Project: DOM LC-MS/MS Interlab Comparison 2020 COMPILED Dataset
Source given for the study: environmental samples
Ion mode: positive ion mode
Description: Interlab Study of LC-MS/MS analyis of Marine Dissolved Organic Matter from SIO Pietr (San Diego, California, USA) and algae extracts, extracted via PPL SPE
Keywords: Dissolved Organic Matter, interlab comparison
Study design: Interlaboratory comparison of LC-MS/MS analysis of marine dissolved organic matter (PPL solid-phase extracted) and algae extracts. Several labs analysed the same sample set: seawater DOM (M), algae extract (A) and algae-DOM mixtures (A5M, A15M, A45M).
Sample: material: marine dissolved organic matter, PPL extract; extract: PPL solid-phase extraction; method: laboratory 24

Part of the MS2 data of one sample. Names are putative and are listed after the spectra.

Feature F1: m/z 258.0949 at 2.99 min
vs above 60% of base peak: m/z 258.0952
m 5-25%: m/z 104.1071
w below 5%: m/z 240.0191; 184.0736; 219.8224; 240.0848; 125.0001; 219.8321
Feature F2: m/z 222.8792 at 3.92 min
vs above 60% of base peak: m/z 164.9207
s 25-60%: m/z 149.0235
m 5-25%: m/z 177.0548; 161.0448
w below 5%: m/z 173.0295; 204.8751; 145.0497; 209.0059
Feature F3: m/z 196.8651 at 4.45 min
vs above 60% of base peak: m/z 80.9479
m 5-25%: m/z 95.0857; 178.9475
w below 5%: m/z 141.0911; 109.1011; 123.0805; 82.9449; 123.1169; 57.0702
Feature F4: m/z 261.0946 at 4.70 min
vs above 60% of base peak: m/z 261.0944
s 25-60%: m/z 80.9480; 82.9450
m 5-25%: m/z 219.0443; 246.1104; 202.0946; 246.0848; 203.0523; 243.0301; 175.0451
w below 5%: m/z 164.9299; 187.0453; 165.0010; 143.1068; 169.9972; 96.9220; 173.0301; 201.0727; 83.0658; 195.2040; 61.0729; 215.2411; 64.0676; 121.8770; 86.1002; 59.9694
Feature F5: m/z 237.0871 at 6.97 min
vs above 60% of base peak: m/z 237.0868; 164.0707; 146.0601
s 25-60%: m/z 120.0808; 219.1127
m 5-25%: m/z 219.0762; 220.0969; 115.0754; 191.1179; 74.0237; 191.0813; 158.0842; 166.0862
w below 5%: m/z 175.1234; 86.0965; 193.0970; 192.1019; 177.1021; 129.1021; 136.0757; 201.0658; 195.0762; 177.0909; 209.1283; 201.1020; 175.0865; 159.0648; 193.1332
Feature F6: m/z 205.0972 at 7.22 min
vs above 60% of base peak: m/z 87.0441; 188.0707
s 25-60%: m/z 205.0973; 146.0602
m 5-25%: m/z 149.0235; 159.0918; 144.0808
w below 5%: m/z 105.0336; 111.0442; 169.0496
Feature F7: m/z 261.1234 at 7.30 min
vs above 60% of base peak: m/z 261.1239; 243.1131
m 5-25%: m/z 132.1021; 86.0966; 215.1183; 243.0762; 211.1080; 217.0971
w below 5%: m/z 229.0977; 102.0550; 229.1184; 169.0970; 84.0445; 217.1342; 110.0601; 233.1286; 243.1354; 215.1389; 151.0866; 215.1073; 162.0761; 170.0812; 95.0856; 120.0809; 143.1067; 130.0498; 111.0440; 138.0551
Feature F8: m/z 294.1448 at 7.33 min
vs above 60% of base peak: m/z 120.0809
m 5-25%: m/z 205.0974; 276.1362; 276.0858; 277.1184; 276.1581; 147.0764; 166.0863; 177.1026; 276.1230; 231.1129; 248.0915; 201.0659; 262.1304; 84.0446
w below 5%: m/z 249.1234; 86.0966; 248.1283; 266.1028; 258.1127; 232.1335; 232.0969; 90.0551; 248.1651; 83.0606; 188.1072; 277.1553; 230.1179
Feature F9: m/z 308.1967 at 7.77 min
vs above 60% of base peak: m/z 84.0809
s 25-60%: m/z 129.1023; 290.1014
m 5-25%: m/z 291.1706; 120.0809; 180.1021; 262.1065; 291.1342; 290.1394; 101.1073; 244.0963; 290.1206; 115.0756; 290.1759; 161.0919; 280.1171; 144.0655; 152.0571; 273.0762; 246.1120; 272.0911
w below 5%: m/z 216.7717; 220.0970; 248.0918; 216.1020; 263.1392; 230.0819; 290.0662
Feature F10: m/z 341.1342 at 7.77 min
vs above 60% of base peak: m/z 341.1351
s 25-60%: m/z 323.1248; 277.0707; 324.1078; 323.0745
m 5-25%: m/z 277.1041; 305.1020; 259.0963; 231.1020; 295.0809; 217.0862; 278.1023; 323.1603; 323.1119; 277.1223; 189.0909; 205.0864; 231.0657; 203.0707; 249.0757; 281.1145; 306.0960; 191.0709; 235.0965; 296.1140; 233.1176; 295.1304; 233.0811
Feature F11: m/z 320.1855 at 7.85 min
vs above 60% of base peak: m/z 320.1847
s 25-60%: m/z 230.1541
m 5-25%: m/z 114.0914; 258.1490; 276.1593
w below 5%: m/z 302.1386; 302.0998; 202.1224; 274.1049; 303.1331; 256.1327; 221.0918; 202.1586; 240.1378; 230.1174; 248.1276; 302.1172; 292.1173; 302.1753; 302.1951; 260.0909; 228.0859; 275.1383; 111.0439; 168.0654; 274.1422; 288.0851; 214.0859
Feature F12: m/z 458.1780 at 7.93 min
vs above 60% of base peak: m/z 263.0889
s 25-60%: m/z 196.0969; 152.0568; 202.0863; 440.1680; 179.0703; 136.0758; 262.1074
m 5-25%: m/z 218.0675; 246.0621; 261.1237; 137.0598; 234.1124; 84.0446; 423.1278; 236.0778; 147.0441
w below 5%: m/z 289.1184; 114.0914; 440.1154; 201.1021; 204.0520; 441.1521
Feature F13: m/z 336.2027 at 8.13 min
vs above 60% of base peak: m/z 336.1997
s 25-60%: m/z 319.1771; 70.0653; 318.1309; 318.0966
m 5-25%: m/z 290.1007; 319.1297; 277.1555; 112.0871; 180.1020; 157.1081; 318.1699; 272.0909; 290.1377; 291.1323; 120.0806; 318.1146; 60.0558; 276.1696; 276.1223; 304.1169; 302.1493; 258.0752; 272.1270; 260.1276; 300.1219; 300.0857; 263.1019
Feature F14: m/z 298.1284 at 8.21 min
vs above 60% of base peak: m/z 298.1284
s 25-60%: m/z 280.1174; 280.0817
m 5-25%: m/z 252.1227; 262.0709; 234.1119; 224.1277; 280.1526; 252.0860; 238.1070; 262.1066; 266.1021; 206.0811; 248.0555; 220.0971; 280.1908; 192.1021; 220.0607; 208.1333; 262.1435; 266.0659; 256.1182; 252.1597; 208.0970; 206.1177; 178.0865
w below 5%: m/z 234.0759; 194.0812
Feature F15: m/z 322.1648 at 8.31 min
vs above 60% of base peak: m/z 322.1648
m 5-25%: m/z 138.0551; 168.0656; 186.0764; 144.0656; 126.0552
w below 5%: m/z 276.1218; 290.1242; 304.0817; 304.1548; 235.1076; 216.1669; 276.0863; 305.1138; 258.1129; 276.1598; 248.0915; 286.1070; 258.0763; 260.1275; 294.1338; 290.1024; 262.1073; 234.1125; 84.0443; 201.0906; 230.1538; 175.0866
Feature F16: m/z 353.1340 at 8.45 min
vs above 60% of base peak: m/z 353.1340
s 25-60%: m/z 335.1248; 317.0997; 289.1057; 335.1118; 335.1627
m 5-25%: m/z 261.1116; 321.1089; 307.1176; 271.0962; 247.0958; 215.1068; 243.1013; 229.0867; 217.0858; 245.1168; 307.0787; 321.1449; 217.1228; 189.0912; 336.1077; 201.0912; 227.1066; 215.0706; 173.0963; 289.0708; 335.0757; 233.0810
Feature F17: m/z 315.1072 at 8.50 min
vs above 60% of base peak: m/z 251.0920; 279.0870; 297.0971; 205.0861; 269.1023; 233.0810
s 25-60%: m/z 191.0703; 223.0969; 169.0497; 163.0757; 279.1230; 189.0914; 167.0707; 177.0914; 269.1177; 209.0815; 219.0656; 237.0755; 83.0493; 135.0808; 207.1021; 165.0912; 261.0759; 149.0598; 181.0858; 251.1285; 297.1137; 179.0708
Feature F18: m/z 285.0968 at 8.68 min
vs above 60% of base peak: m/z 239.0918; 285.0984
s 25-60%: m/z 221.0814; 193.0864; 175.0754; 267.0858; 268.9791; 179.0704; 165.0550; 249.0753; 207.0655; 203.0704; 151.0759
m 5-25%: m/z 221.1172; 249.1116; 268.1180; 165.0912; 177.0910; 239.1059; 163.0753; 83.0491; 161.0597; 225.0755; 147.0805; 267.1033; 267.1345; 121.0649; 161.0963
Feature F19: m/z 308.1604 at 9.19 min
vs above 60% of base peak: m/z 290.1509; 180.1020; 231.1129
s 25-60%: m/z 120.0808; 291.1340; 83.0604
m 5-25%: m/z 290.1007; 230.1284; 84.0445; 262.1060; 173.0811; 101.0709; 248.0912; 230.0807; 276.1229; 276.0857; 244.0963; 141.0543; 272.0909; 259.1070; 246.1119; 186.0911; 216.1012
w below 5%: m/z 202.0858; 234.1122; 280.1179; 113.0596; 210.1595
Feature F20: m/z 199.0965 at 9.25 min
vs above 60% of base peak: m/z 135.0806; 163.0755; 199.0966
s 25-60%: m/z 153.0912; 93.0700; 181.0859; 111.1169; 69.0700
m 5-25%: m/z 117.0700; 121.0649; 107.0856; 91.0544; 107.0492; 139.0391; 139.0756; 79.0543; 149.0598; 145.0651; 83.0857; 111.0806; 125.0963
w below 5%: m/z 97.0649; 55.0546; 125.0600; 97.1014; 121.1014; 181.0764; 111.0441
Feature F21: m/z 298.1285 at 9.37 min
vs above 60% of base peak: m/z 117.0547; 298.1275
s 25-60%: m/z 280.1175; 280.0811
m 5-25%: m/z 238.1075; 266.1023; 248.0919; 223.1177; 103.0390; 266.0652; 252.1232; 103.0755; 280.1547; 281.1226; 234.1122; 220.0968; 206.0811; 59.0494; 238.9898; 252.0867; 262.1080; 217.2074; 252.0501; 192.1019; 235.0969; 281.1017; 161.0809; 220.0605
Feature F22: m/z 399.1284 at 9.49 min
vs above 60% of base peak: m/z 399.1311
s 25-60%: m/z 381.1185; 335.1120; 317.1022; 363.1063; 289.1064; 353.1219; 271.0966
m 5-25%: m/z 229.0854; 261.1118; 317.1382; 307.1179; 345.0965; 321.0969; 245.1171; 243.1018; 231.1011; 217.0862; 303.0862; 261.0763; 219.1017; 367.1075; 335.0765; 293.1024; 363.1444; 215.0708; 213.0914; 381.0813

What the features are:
F1 (258.0949): Composition C9H17NNaO6+; not identified further. Another ion of the same compound would help confirm this.
Annotated peaks: 104.1071 = C5H14NO+; 184.0736 = C9H12O4+•; 240.0848 = C9H15NNaO5+ (loss of H2O); 258.0952 = C9H17NNaO6+ precursor
F2 (222.8792): No confident match or formula.
F3 (196.8651): No annotation.
F4 (261.0946): Unassigned.
F5 (237.0871): Ion C11H13N2O4+, likely [M+H]+ of C11H12N2O4; structure open.
Annotated peaks: 74.0237 = C2H4NO2+; 120.0808 = C8H10N+; 136.0757 = C8H10NO+; 146.0601 = C9H8NO+ (loss of C2H5NO3); 164.0707 = C9H10NO2+ (loss of C2H3NO2); 166.0862 = C9H12NO2+ (loss of C2HNO2); 191.0813 = C10H11N2O2+ (loss of CH2O2); 193.0970 = C10H13N2O2+ (loss of CO2); 195.0762 = C9H11N2O3+ (loss of C2H2O); 201.0658 = C11H9N2O2+ (loss of 2 H2O); 219.0762 = C11H11N2O3+ (loss of H2O); 237.0868 = C11H13N2O4+ precursor
F6 (205.0972): Composition C11H13N2O2+; not identified further.
Annotated peaks: 87.0441 = C4H7O2+; 105.0336 = C7H5O+; 144.0808 = C10H10N+ (loss of CH3NO2); 146.0602 = C9H8NO+ (loss of C2H5NO); 159.0918 = C10H11N2+ (loss of CH2O2); 188.0707 = C11H10NO2+ (loss of NH3); 205.0973 = C11H13N2O2+ precursor
F7 (261.1234): Composition C14H17N2O3+; not identified further.
Annotated peaks: 84.0445 = C4H6NO+; 86.0966 = C5H12N+; 102.0550 = C4H8NO2+; 110.0601 = C6H8NO+; 169.0970 = C8H13N2O2+ (loss of C6H4O); 211.1080 = C10H15N2O3+ (loss of C4H2); 215.1183 = C13H15N2O+ (loss of CH2O2); 217.0971 = C12H13N2O2+ (loss of C2H4O); 217.1342 = C13H17N2O+ (loss of CO2); 229.0977 = C13H13N2O2+ (loss of CH4O); 233.1286 = C13H17N2O2+ (loss of CO); 243.1131 = C14H15N2O2+ (loss of H2O); 261.1239 = C14H17N2O3+ precursor
F8 (294.1448): Ion C14H20N3O4+, likely [M+H]+ of C14H19N3O4; structure open.
Annotated peaks: 84.0446 = C4H6NO+; 86.0966 = C5H12N+; 120.0809 = C8H10N+; 147.0764 = C5H11N2O3+; 166.0863 = C9H12NO2+; 177.1026 = C10H13N2O+; 201.0659 = C11H9N2O2+ (loss of C3H11NO2); 205.0974 = C11H13N2O2+ (loss of C3H7NO2); 231.1129 = C13H15N2O2+ (loss of CH5NO2); 248.0915 = C13H14NO4+ (loss of CH6N2); 249.1234 = C13H17N2O3+ (loss of CH3NO); 277.1184 = C14H17N2O4+ (loss of NH3)
F9 (308.1967): Ion C16H26N3O3+, likely [M+H]+ of C16H25N3O3; structure open.
Possible structures for C16H25N3O3 [M+H]+ (probability): COC(=O)C(Cc1ccccc1)NC(=O)C(N)CCCCN, p=44%; 2-[[(2R)-2,6-diaminohexanoyl]amino]-4-phenylbutanoic acid, NCCCCC(N)C(=O)NC(CCc1ccccc1)C(=O)O, p=3%; other, p=53%
Annotated peaks: 84.0809 = C5H10N+; 101.1073 = C5H13N2+; 115.0756 = C6H11O2+; 120.0809 = C8H10N+; 129.1023 = C6H13N2O+; 144.0655 = C6H10NO3+; 161.0919 = C6H13N2O3+; 180.1021 = C10H14NO2+; 216.1020 = C13H14NO2+ (loss of C3H12N2O); 220.0970 = C12H14NO3+ (loss of C4H12N2); 291.1706 = C16H23N2O3+ (loss of NH3)
F10 (341.1342): Ion formula probably C15H21N2O7+.
Annotated peaks: 189.0909 = C12H13O2+; 191.0709 = C11H11O3+; 203.0707 = C12H11O3+; 205.0864 = C12H13O3+; 217.0862 = C13H13O3+; 231.0657 = C13H11O4+; 231.1020 = C14H15O3+; 233.0811 = C13H13O4+; 233.1176 = C14H17O3+; 235.0965 = C13H15O4+; 249.0757 = C13H13O5+ (loss of C2H8N2O2); 277.0707 = C14H13O6+ (loss of CH8N2O); 277.1041 = C10H17N2O7+ (loss of C5H4); 278.1023 = C14H16NO5+ (loss of CH5NO2); 295.0809 = C14H15O7+ (loss of CH6N2); 296.1140 = C14H18NO6+ (loss of CH3NO); 323.1248 = C15H19N2O6+ (loss of H2O); 324.1078 = C15H18NO7+ (loss of NH3); 341.1351 = C15H21N2O7+ precursor
F11 (320.1855): Composition C18H26NO4+; not identified further.
Annotated peaks: 114.0914 = C6H12NO+; 202.1224 = C13H16NO+; 202.1586 = C14H20N+; 230.1174 = C14H16NO2+ (loss of C4H10O2); 230.1541 = C15H20NO+ (loss of C3H6O3); 240.1378 = C16H18NO+ (loss of C2H8O3); 248.1276 = C14H18NO3+ (loss of C4H8O); 256.1327 = C16H18NO2+ (loss of C2H8O2); 258.1490 = C16H20NO2+ (loss of C2H6O2); 276.1593 = C16H22NO3+ (loss of C2H4O); 302.1753 = C18H24NO3+ (loss of H2O); 320.1847 = C18H26NO4+ precursor
F12 (458.1780): Ion C20H24N7O6+, likely [M+H]+ of C20H23N7O6; structure open.
Annotated peaks: 84.0446 = C4H6NO+; 114.0914 = C6H12NO+; 136.0758 = C8H10NO+; 137.0598 = C8H9O2+; 147.0441 = C9H7O2+; 152.0568 = C5H6N5O+; 179.0703 = C10H11O3+; 196.0969 = C10H14NO3+; 202.0863 = C12H12NO2+; 218.0675 = C9H8N5O2+; 234.1124 = C13H16NO3+; 236.0778 = C9H10N5O3+; 246.0621 = C10H8N5O3+; 261.1237 = C14H17N2O3+; 262.1074 = C14H16NO4+; 263.0889 = C10H11N6O3+; 289.1184 = C15H17N2O4+; 440.1680 = C20H22N7O5+ (loss of H2O)
F13 (336.2027): Ion C16H26N5O3+, likely [M+H]+ of C16H25N5O3; structure open. Likely class: Carboxylic acids and derivatives. Estimated probability 0.96.
Annotated peaks: 70.0653 = C4H8N+; 112.0871 = C5H10N3+; 120.0806 = C8H10N+; 157.1081 = C6H13N4O+; 180.1020 = C10H14NO2+; 272.1270 = C14H16N4O2+•; 276.1223 = C13H16N4O3+•; 277.1555 = C15H21N2O3+ (loss of CH5N3); 290.1377 = C14H18N4O3+•; 319.1771 = C16H23N4O3+ (loss of NH3); 336.1997 = C16H26N5O3+ precursor
F14 (298.1284): Composition C14H20NO6+; not identified further.
Annotated peaks: 178.0865 = C10H12NO2+; 192.1021 = C11H14NO2+; 194.0812 = C10H12NO3+; 206.0811 = C11H12NO3+ (loss of C3H8O3); 206.1177 = C12H16NO2+ (loss of C2H4O4); 208.0970 = C11H14NO3+ (loss of C3H6O3); 208.1333 = C12H18NO2+ (loss of C2H2O4); 220.0607 = C11H10NO4+ (loss of C3H10O2); 220.0971 = C12H14NO3+ (loss of C2H6O3); 224.1277 = C12H18NO3+ (loss of C2H2O3); 234.0759 = C12H12NO4+ (loss of C2H8O2); 234.1119 = C13H16NO3+ (loss of CH2O2 + H2O); 238.1070 = C12H16NO4+ (loss of C2H4O2); 252.0860 = C12H14NO5+ (loss of C2H6O); 252.1227 = C13H18NO4+ (loss of CH2O2); 256.1182 = C12H18NO5+ (loss of C2H2O); 266.1021 = C13H16NO5+ (loss of CH4O); 280.1174 = C14H18NO5+ (loss of H2O); 298.1284 = C14H20NO6+ precursor
F15 (322.1648): Composition C17H24NO5+; not identified further.
Annotated peaks: 84.0443 = C4H6NO+; 126.0552 = C6H8NO2+; 138.0551 = C7H8NO2+; 144.0656 = C6H10NO3+; 168.0656 = C8H10NO3+; 186.0764 = C8H12NO4+; 201.0906 = C13H13O2+; 230.1538 = C15H20NO+ (loss of C2H4O4); 234.1125 = C13H16NO3+ (loss of C4H8O2); 248.0915 = C13H14NO4+ (loss of C4H10O); 258.1129 = C15H16NO3+ (loss of C2H8O2); 260.1275 = C15H18NO3+ (loss of C2H6O2); 262.1073 = C14H16NO4+ (loss of C3H8O); 276.1598 = C16H22NO3+ (loss of CH2O2); 294.1338 = C15H20NO5+ (loss of C2H4); 304.1548 = C17H22NO4+ (loss of H2O); 322.1648 = C17H24NO5+ precursor
F16 (353.1340): Composition C16H21N2O7+; not identified further. Another ion of the same compound would help confirm this. Estimated probability 0.94.
Annotated peaks: 173.0963 = C12H13O+; 189.0912 = C12H13O2+; 201.0912 = C13H13O2+; 215.0706 = C13H11O3+; 215.1068 = C14H15O2+; 217.0858 = C13H13O3+; 217.1228 = C14H17O2+; 227.1066 = C15H15O2+; 229.0867 = C14H13O3+; 233.0810 = C13H13O4+; 243.1013 = C15H15O3+; 245.1168 = C15H17O3+; 247.0958 = C14H15O4+; 261.1116 = C15H17O4+ (loss of CH4N2O3); 289.0708 = C15H13O6+ (loss of CH8N2O); 321.1089 = C15H17N2O6+ (loss of CH4O); 335.1248 = C16H19N2O6+ (loss of H2O); 336.1077 = C16H18NO7+ (loss of NH3); 353.1340 = C16H21N2O7+ precursor
F17 (315.1072): Ion C14H19O8+, likely [M+H]+ of C14H18O8; structure open.
Annotated peaks: 83.0493 = C5H7O+; 135.0808 = C9H11O+; 149.0598 = C9H9O2+; 163.0757 = C10H11O2+; 165.0912 = C10H13O2+; 167.0707 = C9H11O3+; 169.0497 = C8H9O4+; 177.0914 = C11H13O2+; 179.0708 = C10H11O3+; 181.0858 = C10H13O3+; 189.0914 = C12H13O2+; 191.0703 = C11H11O3+; 205.0861 = C12H13O3+; 207.1021 = C12H15O3+; 209.0815 = C11H13O4+; 219.0656 = C12H11O4+ (loss of C2H8O4); 223.0969 = C12H15O4+ (loss of C2H4O4); 233.0810 = C13H13O4+ (loss of CH6O4); 237.0755 = C12H13O5+ (loss of C2H6O3); 251.0920 = C13H15O5+ (loss of CH2O2 + H2O); 261.0759 = C14H13O5+ (loss of 3 H2O); 269.1023 = C13H17O6+ (loss of CH2O2); 279.0870 = C14H15O6+ (loss of 2 H2O); 297.0971 = C14H17O7+ (loss of H2O)
F18 (285.0968): Ion C13H17O7+, likely [M+H]+ of C13H16O7; structure open. Estimated probability 0.89.
Annotated peaks: 83.0491 = C5H7O+; 121.0649 = C8H9O+; 147.0805 = C10H11O+; 151.0759 = C9H11O2+; 161.0597 = C10H9O2+; 161.0963 = C11H13O+; 163.0753 = C10H11O2+; 165.0550 = C9H9O3+; 165.0912 = C10H13O2+; 175.0754 = C11H11O2+; 177.0910 = C11H13O2+; 179.0704 = C10H11O3+; 193.0864 = C11H13O3+ (loss of C2H4O4); 203.0704 = C12H11O3+ (loss of CH6O4); 207.0655 = C11H11O4+ (loss of C2H6O3); 221.0814 = C12H13O4+ (loss of CH2O2 + H2O); 225.0755 = C11H13O5+ (loss of C2H4O2); 239.0918 = C12H15O5+ (loss of CH2O2); 249.0753 = C13H13O5+ (loss of 2 H2O); 267.0858 = C13H15O6+ (loss of H2O); 285.0984 = C13H17O7+ precursor
F19 (308.1604): Ion C15H22N3O4+, likely [M+H]+ of C15H21N3O4; structure open. Estimated probability 0.96.
Possible structures for C15H21N3O4 [M+H]+ (probability): COC(=O)C(Cc1ccccc1)NC(=O)C(N)CCC(N)=O (in silico), p=16%; other, p=84%
Annotated peaks: 83.0604 = C4H7N2+; 84.0445 = C4H6NO+; 101.0709 = C4H9N2O+; 113.0596 = C6H9O2+; 120.0808 = C8H10N+; 141.0543 = C7H9O3+; 173.0811 = C8H13O4+; 180.1020 = C10H14NO2+; 186.0911 = C12H12NO+; 202.0858 = C12H12NO2+; 210.1595 = C11H20N3O+ (loss of C4H2O3); 216.1012 = C13H14NO2+ (loss of C2H8N2O2); 230.0807 = C13H12NO3+ (loss of C2H10N2O); 230.1284 = C13H16N3O+ (loss of C2H6O3); 231.1129 = C13H15N2O2+ (loss of C2H7NO2); 234.1122 = C13H16NO3+ (loss of C2H6N2O); 244.0963 = C14H14NO3+ (loss of CH8N2O); 246.1119 = C14H16NO3+ (loss of CH6N2O); 248.0912 = C13H14NO4+ (loss of C2H8N2); 259.1070 = C14H15N2O3+ (loss of CH7NO); 290.1509 = C15H20N3O3+ (loss of H2O); 291.1340 = C15H19N2O4+ (loss of NH3)
F20 (199.0965): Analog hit: Hydroxyphenyllactic acid | O=C(O)C(O)Cc1ccc(O)cc1 | [M+H]+ | delta +16.0313 | +CH4. 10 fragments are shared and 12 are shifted. Likely C10H14O4, observed as [M+H]+. The formula is firmer than the structure.
Annotated peaks: 79.0543 = C6H7+; 83.0857 = C6H11+; 91.0544 = C7H7+; 93.0700 = C7H9+; 97.0649 = C6H9O+; 97.1014 = C7H13+; 107.0492 = C7H7O+ (loss of C3H8O3); 107.0856 = C8H11+ (loss of C2H4O4); 111.0806 = C7H11O+ (loss of C3H4O3); 111.1169 = C8H15+ (loss of C2O4); 121.0649 = C8H9O+ (loss of C2H6O3); 125.0963 = C8H13O+ (loss of C2H2O3); 135.0806 = C9H11O+ (loss of CH2O2 + H2O); 139.0756 = C8H11O2+ (loss of C2H4O2); 153.0912 = C9H13O2+ (loss of CH2O2); 163.0755 = C10H11O2+ (loss of 2 H2O); 181.0859 = C10H13O3+ (loss of H2O); 199.0966 = C10H15O4+ precursor
F21 (298.1285): Composition C14H20NO6+; not identified further. Estimated probability 1.00.
Annotated peaks: 59.0494 = C3H7O+; 103.0390 = C4H7O3+; 103.0755 = C5H11O2+; 117.0547 = C5H9O3+; 161.0809 = C7H13O4+; 192.1019 = C11H14NO2+; 206.0811 = C11H12NO3+ (loss of C3H8O3); 220.0605 = C11H10NO4+ (loss of C3H10O2); 220.0968 = C12H14NO3+ (loss of C2H6O3); 234.1122 = C13H16NO3+ (loss of CH2O2 + H2O); 235.0969 = C13H15O4+ (loss of CH5NO2); 238.1075 = C12H16NO4+ (loss of C2H4O2); 248.0919 = C13H14NO4+ (loss of CH6O2); 252.0867 = C12H14NO5+ (loss of C2H6O); 252.1232 = C13H18NO4+ (loss of CH2O2); 262.1080 = C14H16NO4+ (loss of 2 H2O); 266.1023 = C13H16NO5+ (loss of CH4O); 280.1175 = C14H18NO5+ (loss of H2O); 281.1017 = C14H17O6+ (loss of NH3); 298.1275 = C14H20NO6+ precursor
F22 (399.1284): Ion C18H23O10+, likely [M+H]+ of C18H22O10; structure open. Estimated probability 0.92.
Annotated peaks: 213.0914 = C14H13O2+; 215.0708 = C13H11O3+; 217.0862 = C13H13O3+; 219.1017 = C13H15O3+; 229.0854 = C14H13O3+; 231.1011 = C14H15O3+; 243.1018 = C15H15O3+; 245.1171 = C15H17O3+; 261.0763 = C14H13O5+; 261.1118 = C15H17O4+; 271.0966 = C16H15O4+; 289.1064 = C16H17O5+; 293.1024 = C15H17O6+; 303.0862 = C16H15O6+ (loss of C2H8O4); 307.1179 = C16H19O6+ (loss of C2H4O4); 317.1022 = C17H17O6+ (loss of CH6O4); 321.0969 = C16H17O7+ (loss of C2H6O3); 335.0765 = C16H15O8+ (loss of C2H8O2); 335.1120 = C17H19O7+ (loss of CH2O2 + H2O); 345.0965 = C18H17O7+ (loss of 3 H2O); 381.1185 = C18H21O9+ (loss of H2O); 399.1311 = C18H23O10+ precursor
